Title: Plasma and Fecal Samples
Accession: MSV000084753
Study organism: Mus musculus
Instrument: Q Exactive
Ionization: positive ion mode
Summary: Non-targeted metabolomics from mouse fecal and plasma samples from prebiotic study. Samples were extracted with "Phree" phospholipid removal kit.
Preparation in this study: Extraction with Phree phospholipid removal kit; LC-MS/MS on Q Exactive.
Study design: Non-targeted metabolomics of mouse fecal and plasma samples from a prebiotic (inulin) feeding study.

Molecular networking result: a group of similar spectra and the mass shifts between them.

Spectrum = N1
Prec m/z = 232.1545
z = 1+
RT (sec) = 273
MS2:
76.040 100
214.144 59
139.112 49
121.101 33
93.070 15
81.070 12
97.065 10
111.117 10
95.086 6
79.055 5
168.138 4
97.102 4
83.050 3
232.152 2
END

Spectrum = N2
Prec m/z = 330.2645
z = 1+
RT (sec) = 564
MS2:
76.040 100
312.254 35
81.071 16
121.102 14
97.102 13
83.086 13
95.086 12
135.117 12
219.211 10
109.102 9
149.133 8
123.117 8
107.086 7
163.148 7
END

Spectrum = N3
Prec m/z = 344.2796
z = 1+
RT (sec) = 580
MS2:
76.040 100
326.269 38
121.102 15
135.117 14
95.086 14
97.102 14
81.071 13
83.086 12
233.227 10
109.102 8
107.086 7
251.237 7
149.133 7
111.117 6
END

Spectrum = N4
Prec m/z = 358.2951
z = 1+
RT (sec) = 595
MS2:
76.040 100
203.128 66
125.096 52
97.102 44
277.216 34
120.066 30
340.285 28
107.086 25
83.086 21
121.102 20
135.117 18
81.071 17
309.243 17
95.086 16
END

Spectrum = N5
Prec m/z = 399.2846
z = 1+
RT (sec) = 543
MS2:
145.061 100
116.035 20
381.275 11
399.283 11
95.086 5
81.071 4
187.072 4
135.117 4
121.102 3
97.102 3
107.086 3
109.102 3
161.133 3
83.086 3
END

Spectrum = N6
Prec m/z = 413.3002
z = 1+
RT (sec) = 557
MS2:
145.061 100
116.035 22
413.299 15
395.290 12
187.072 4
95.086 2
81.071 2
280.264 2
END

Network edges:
N3 = N2 +CH2 (14.015)
N2 = N1 +C7H14 (98.110)
N5 = N2 +C3H3NO (69.020)
N4 = N2 +C2H4 (28.031)
N6 = N3 +C3H3NO (69.021)

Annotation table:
N2: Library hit: 3-hydroxyhexadecanoyl glycine; C18H35NO4; [M+H]+; CCCCCCCCCCCCCC(O)CC(=O)NCC(=O)O. The spectrum does not place double bonds or branches. Compound class: Organic acids and derivatives > Carboxylic acids and derivatives.
N3: Ion formula C19H38NO4+; adduct and structure open. Likely class: Carboxylic acids and derivatives.
N1: Ion formula C11H22NO4+; adduct and structure open. Likely class: Carboxylic acids and derivatives. Estimated probability 1.00.
N5: Fragment formulas: 145.061 C5H9N2O3+, 116.035 C4H6NO3+. Ion formula C21H39N2O5+; adduct and structure open. Likely class: Carboxylic acids and derivatives. Estimated probability 0.92.
N4: Ion formula C20H40NO4+; adduct and structure open.
N6: Best ion formula, uncertain: C22H41N2O5+. Another ion of the same compound would help confirm this.
